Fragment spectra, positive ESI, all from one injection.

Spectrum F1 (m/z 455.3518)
**big peaks, >30%** 413.266 / 437.341 [C30H45O2+ loss of H2O] / 455.351 [precursor]
**mid-size peaks, 10-30%** 133.101 [C10H13+] / 135.116 [C10H15+] / 147.116 [C11H15+] / 159.116 [C12H15+] / 173.131 / 414.269 / 438.343
The ion is C30H47O3+. (p = 1.00). Elutes at 7.9 min.

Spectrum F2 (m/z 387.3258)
**big peaks, >30%** 107.085 [C8H11+] / 121.101 [C9H13+] / 133.101 [C10H13+] / 147.117 [C11H15+] / 149.133 / 161.132 [C12H17+] / 163.147 [C12H19+] / 175.148 [C13H19+] / 199.150 / 325.252 [C23H33O+ loss of C3H10O]
The ion is C26H43O2+. Likely class: Steroids and steroid derivatives. (p = 0.98). Elutes at 8.0 min.

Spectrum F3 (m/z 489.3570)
**big peaks, >30%** 119.085 [C9H11+] / 135.117 [C10H15+] / 145.100 [C11H13+] / 147.115 / 161.132 [C12H17+] / 253.196 / 299.201 / 435.328 / 453.336 [C30H45O3+ loss of 2 H2O] / 454.338
The ion is C30H49O5+. (p = 1.00). Elutes at 8.1 min.

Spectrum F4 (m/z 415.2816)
**big peaks, >30%** 357.279 [C24H37O2+ loss of H3NaO2] / 415.282 [precursor]
**mid-size peaks, 10-30%** 121.100 / 133.101 [C10H13+] / 135.116 [C10H15+] / 358.283
**small peaks, <10%** 147.116 [C11H15+] / 161.132 [C12H17+] / 215.178 [C16H23+] / 247.167 [C14H24NaO2+ loss of C10H16O2]
The ion is C24H40NaO4+. Likely class: Steroids and steroid derivatives. May be an in-source fragment. (p = 1.00). Elutes at 8.3 min.

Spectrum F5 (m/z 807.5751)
**big peaks, >30%** 415.283 [C26H39O4+]
**mid-size peaks, 10-30%** 357.279 [C24H37O2+] / 416.286 / 433.293
**small peaks, <10%** 358.281 / 417.288 / 434.296
The ion is C48H80NaO8+. Likely class: Steroids and steroid derivatives. (p = 1.00). Elutes at 8.3 min.

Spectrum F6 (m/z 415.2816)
**big peaks, >30%** 357.278 [C24H37O2+ loss of H3NaO2] / 415.281 [precursor]
**mid-size peaks, 10-30%** 135.117 [C10H15+] / 147.117 [C11H15+] / 161.133 [C12H17+] / 201.164 [C15H21+] / 215.180 [C16H23+] / 247.169 [C16H23O2+ loss of C8H17NaO2] / 358.282 / 413.268
The ion is C24H40NaO4+. Likely class: Steroids and steroid derivatives. May be an in-source fragment. (p = 1.00). Elutes at 8.4 min.

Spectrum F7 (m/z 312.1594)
**big peaks, >30%** 141.069 [C11H9+ loss of C8H13NO3] / 169.065 [C12H9O+ loss of C7H13NO2] / 197.060 [C13H9O2+ loss of C6H13NO] / 227.071 [C14H11O3+ loss of C5H11N]
**mid-size peaks, 10-30%** 103.054 [C8H7+] / 131.049 [C9H7O+ loss of C10H15NO2] / 142.072 / 170.068 / 199.075 [C13H11O2+ loss of C6H11NO]
**small peaks, <10%** 228.074
The ion is C19H22NO3+. Likely class: Benzodioxoles. (p = 1.00). Elutes at 8.5 min.

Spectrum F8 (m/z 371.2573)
**big peaks, >30%** 121.065 [C8H9O+] / 147.079 [C10H11O+]
**mid-size peaks, 10-30%** 122.066 / 145.100 [C11H13+] / 149.097 / 149.132 [C11H17+] / 159.114 / 161.093 / 163.113 / 201.163 [C15H21+ loss of C9H14O3]
The ion is C24H35O3+. (p = 0.98). Elutes at 8.9 min.

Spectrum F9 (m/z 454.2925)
**big peaks, >30%** 155.009 [C3H8O5P+] / 282.279 [C18H36NO+ loss of C3H9O6P] / 313.272 [C19H37O3+ loss of C2H8NO4P]
**mid-size peaks, 10-30%** 98.983 [H4O4P+] / 314.278
**small peaks, <10%** 95.087 / 137.058 / 147.114 / 149.094 / 161.131
lysophosphatidylethanolamine; LPE 16:0; C21H44NO7P; [M+H]+. Branching and the place of the chain on the backbone are not determined. Elutes at 9.1 min.

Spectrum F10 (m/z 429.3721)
**big peaks, >30%** 149.095 [C10H13O+] / 189.127 [C13H17O+]
**mid-size peaks, 10-30%** 105.070 [C8H9+] / 145.104 / 175.114 / 203.143 [C14H19O+] / 225.166 / 255.209 / 393.259 / 411.356
The ion is C29H49O2+. (p = 0.97). Elutes at 9.1 min.

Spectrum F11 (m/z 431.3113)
**big peaks, >30%** 106.050 [C3H8NO3+] / 145.060 [C5H9N2O3+] / 149.095 [C10H13O+] / 177.092 / 255.211 [C19H27+ loss of C3H16N2O6] / 273.222 / 280.261 / 397.312
**mid-size peaks, 10-30%** 116.032 / 163.072
C22H43N2O6+; most likely C22H42N2O6 as [M+H]+. No structure assigned. Likely class: Carboxylic acids and derivatives. (p = 0.94). Elutes at 9.2 min.
Chance of each structure for C22H42N2O6 [M+H]+: N-3-hydroxy-13-methyl-hexadecanoyl glycyl-serine, CC(C)CCCCCCCCCCCC(O)CC(=O)NCC(=O)NC(CO)C(=O)O: 30% | CCCC(C)CCCCCCCCCC(O)CC(=O)NCC(=O)NC(CO)C(=O)O: 4% | other: 66%

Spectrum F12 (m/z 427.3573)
**big peaks, >30%** 111.080 [C7H11O+] / 147.117 [C11H15+] / 149.132 [C11H17+] / 161.132 [C12H17+] / 175.147 [C13H19+] / 177.162 [C13H21+] / 189.164 [C14H21+] / 219.175 [C15H23O+]
**mid-size peaks, 10-30%** 163.147 [C12H19+] / 201.163 [C15H21+]
The ion is C29H47O2+. (p = 1.00). Elutes at 9.4 min.

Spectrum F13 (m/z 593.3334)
**big peaks, >30%** 180.102 [C10H14NO2+] / 301.155 [C17H21N2O3+]
**mid-size peaks, 10-30%** 299.139 [C17H19N2O3+] / 302.158
**small peaks, <10%** 181.104 / 273.160 [C16H21N2O2+] / 300.141 / 305.186 / 470.263 / 534.263
The ion is C33H45N4O6+. Likely class: Tetrapyrroles and derivatives. (p = 1.00). Elutes at 9.5 min.

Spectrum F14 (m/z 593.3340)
**big peaks, >30%** 180.102 [C10H14NO2+] / 301.155 [C17H21N2O3+]
**mid-size peaks, 10-30%** 302.158
**small peaks, <10%** 181.105 / 303.160
The ion is C33H45N4O6+. Likely class: Tetrapyrroles and derivatives. (p = 1.00). Elutes at 9.7 min.

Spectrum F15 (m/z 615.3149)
**big peaks, >30%** 202.084 [C10H13NNaO2+] / 315.166 / 327.168 [C17H24N2NaO3+]
**mid-size peaks, 10-30%** 316.172 / 615.321 [precursor]
**small peaks, <10%** 148.072 [C7H11NNaO+] / 301.152 [C15H22N2NaO3+] / 311.136 [C16H20N2NaO3+] / 328.167 [C21H23NNaO+] / 613.176
C33H44N4NaO6+; most likely C33H44N4O6 as [M+Na]+. No structure assigned. Likely class: Tetrapyrroles and derivatives. (p = 0.93). Elutes at 9.7 min.
Chance of each structure for C33H44N4O6 [M+Na]+: C=CC1=C(C)C(Cc2[nH]c(CC3=C(CCC(=O)O)C(C)C(=CC4NC(=O)C(C)C4CC)N3)c(CCC(=O)O)c2C)NC1=O: 14% | other: 86%

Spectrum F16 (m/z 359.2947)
**big peaks, >30%** 107.086 [C8H11+] / 109.101 [C8H13+] / 121.101 [C9H13+] / 133.101 [C10H13+] / 135.117 [C10H15+] / 149.132 [C11H17+] / 163.148 [C12H19+ loss of C12H20O2] / 195.138 [C12H19O2+ loss of C12H20] / 359.294 [precursor]
**mid-size peaks, 10-30%** 189.164 [C14H21+ loss of C10H18O2]
The ion is C24H39O2+. Likely class: Steroids and steroid derivatives. (p = 1.00). Elutes at 9.7 min.

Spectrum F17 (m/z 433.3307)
**big peaks, >30%** 161.132 [C12H17+] / 255.211 [C19H27+ loss of C8H18O4] / 273.221 [C19H29O+ loss of C8H16O3]
**mid-size peaks, 10-30%** 253.192 / 274.223 / 415.320 [C27H43O3+ loss of H2O]
**small peaks, <10%** 135.116 [C10H15+] / 147.118 / 163.110 / 173.130
C27H45O4+; most likely C27H44O4 as [M+H]+. No structure assigned. (p = 0.94). Elutes at 9.7 min.

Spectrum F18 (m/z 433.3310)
**big peaks, >30%** 255.210 [C19H27+ loss of C8H18O4] / 273.221 [C19H29O+ loss of C8H16O3]
**mid-size peaks, 10-30%** 147.116 [C11H15+] / 159.116 [C12H15+] / 161.132 [C12H17+] / 173.133 [C13H17+] / 256.214 / 274.224 / 415.320 [C27H43O3+ loss of H2O]
**small peaks, <10%** 433.330 [precursor]
The ion is C27H45O4+. (p = 1.00). Elutes at 9.8 min.

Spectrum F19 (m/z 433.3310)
**big peaks, >30%** 255.211 [C19H27+ loss of C8H18O4] / 273.221 [C19H29O+ loss of C8H16O3]
**mid-size peaks, 10-30%** 147.116 [C11H15+] / 161.132 [C12H17+] / 173.132 [C13H17+] / 253.194 / 256.215 / 271.207 / 274.224 / 415.321 [C27H43O3+ loss of H2O]
The ion is C27H45O4+. (p = 1.00). Elutes at 9.8 min.

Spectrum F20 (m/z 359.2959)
**big peaks, >30%** 107.086 [C8H11+] / 109.101 [C8H13+] / 121.101 [C9H13+] / 135.117 [C10H15+] / 149.132 [C11H17+] / 163.148 [C12H19+ loss of C12H20O2] / 359.294 [precursor]
**mid-size peaks, 10-30%** 133.101 [C10H13+] / 147.116 [C11H15+] / 195.137 [C12H19O2+ loss of C12H20]
The ion is C24H39O2+. Likely class: Steroids and steroid derivatives. May be an in-source fragment. (p = 1.00). Elutes at 9.9 min.

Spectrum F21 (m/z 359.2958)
**big peaks, >30%** 95.086 [C7H11+] / 107.085 [C8H11+] / 109.101 [C8H13+] / 121.101 [C9H13+] / 135.117 [C10H15+] / 149.132 [C11H17+] / 163.148 [C12H19+ loss of C12H20O2]
**mid-size peaks, 10-30%** 133.101 [C10H13+] / 195.137 [C12H19O2+ loss of C12H20] / 359.294 [precursor]
The ion is C24H39O2+. Likely class: Steroids and steroid derivatives. May be an in-source fragment. (p = 1.00). Elutes at 9.9 min.

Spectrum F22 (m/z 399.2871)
**big peaks, >30%** 107.086 [C8H11+] / 109.101 [C8H13+] / 121.101 [C9H13+] / 133.101 [C10H13+] / 135.117 [C10H15+] / 149.132 [C11H17+] / 163.147 [C12H19+] / 195.138 [C12H19O2+] / 323.273 [C24H35+ loss of H5NaO3] / 359.294 [C24H39O2+ loss of HNaO]
Putatively Lithocholic acid (C24H40O3, [M+Na]+): CC(CCC(=O)O)C1CCC2C3CCC4CC(O)CCC4(C)C3CCC12C Isomers are not excluded. Compound class: Lipids and lipid-like molecules > Steroids and steroid derivatives. Elutes at 10.0 min.

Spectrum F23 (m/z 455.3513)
**big peaks, >30%** 107.085 [C8H11+] / 109.101 [C8H13+] / 119.085 [C9H11+] / 161.132 [C12H17+] / 175.148 [C13H19+] / 185.131 [C14H17+] / 187.149 [C14H19+] / 241.193 / 437.342 [C30H45O2+ loss of H2O] / 439.356
The ion is C30H47O3+. (p = 1.00). Elutes at 10.1 min.
Chance of each structure for C30H46O3 [M+H]+: Betulonic acid, C=C(C)C1CCC2(C(=O)O)CCC3(C)C(CCC4C5(C)CCC(=O)C(C)(C)C5CCC43C)C12: 12% | Ganoderic Acid Y, CC(=CCCC(C)C1CCC2(C)C3=CCC4C(C)(CCC(O)C4(C)C)C3=CCC12C)C(=O)O: 7% | 3-Hydroxy-11-ursen-28,13-olide, CC1CCC23CCC4(C)C5(C)CCC6C(C)(C)C(O)CCC6(C)C5C=CC4(OC2=O)C3C1C: 4% | 9(11)-Dehydroglycyrrhetic acid, CC1(C(=O)O)CCC2(C)CCC3(C)C(=CC=C4C5(C)CCC(O)C(C)(C)C5CCC43C)C2C1: 3% | other: 74%

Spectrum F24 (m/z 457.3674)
**big peaks, >30%** 121.101 [C9H13+] / 133.101 [C10H13+] / 147.116 [C11H15+] / 149.132 [C11H17+] / 159.117 [C12H15+] / 173.133 [C13H17+] / 187.147 [C14H19+] / 189.165 / 215.180 / 439.356 [C30H47O2+ loss of H2O]
The ion is C30H49O3+. Likely class: Steroids and steroid derivatives. (p = 1.00). Elutes at 10.1 min.

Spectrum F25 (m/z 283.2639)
**big peaks, >30%** 93.070 [C7H9+ loss of C11H26O2] / 95.085 [C7H11+ loss of C11H24O2] / 107.086 [C8H11+ loss of C10H24O2] / 109.101 [C8H13+ loss of C10H22O2] / 111.080 [C7H11O+ loss of C11H24O] / 121.101 [C9H13+ loss of C9H22O2] / 135.117 [C10H15+ loss of C8H20O2] / 149.132 [C11H17+ loss of C7H18O2] / 153.127 [C10H17O+ loss of C8H18O] / 163.148
The ion is C18H35O2+. Likely class: Fatty Acyls. (p = 1.00). Elutes at 10.3 min.

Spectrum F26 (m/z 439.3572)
**big peaks, >30%** 149.131 [C11H17+] / 189.164 [C14H21+] / 191.180 [C14H23+] / 201.163 [C15H21+] / 203.179 [C15H23+]
**mid-size peaks, 10-30%** 147.116 [C11H15+] / 161.133 [C12H17+] / 204.183 / 205.196 / 249.185 [C16H25O2+ loss of C14H22]
The ion is C30H47O2+. Likely class: Prenol lipids. (p = 1.00). Elutes at 11.4 min.

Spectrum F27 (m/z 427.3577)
**big peaks, >30%** 119.085 [C9H11+] / 159.117 [C12H15+] / 161.132 [C12H17+] / 175.148 [C13H19+] / 177.163 [C13H21+] / 187.148 [C14H19+] / 189.163 [C14H21+] / 201.163 [C15H21+] / 215.179 [C16H23+] / 409.346 [C29H45O+ loss of H2O]
The ion is C29H47O2+. (p = 1.00). Elutes at 12.0 min.

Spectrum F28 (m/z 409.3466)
**big peaks, >30%** 107.086 [C8H11+] / 109.100 [C8H13+] / 139.113 / 149.132 [C11H17+] / 161.131 [C12H17+] / 187.147 [C14H19+] / 189.163 [C14H21+] / 201.163 [C15H21+] / 219.174 [C15H23O+ loss of C14H22] / 241.194 [C18H25+ loss of C11H20O]
The ion is C29H45O+. (p = 0.93). Elutes at 12.0 min.

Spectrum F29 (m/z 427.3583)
**big peaks, >30%** 119.085 [C9H11+] / 133.101 [C10H13+] / 147.117 [C11H15+] / 161.132 [C12H17+] / 163.147 [C12H19+] / 175.148 [C13H19+] / 189.164 [C14H21+] / 201.164 [C15H21+] / 215.179 [C16H23+] / 409.346 [C29H45O+ loss of H2O]
The ion is C29H47O2+. (p = 1.00). Elutes at 12.0 min.

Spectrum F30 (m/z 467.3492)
**big peaks, >30%** 133.102 / 161.132 [C12H17+] / 166.094 / 175.150 / 187.146 / 189.162 [C14H21+] / 193.157 / 201.163 [C15H21+] / 215.179 [C16H23+] / 409.344
The ion is C29H48NaO3+. Another ion of the same compound would help confirm this. (p = 0.95). Elutes at 12.1 min.

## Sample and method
Organisms in the study include: Homo sapiens, Rattus norvegicus
Acquired on: maXis
Preparation in this study: Stool extracts, C18 reversed-phase UHPLC, Bruker maXis Impact QTOF, positive polarity LC-MS/MS.
Sample: method: C18 RP-UHPLC, positive mode, Bruker maXis Impact; material: stool
Title: Global Stool Dataset - C18-LC-MS/MS Positive polarity
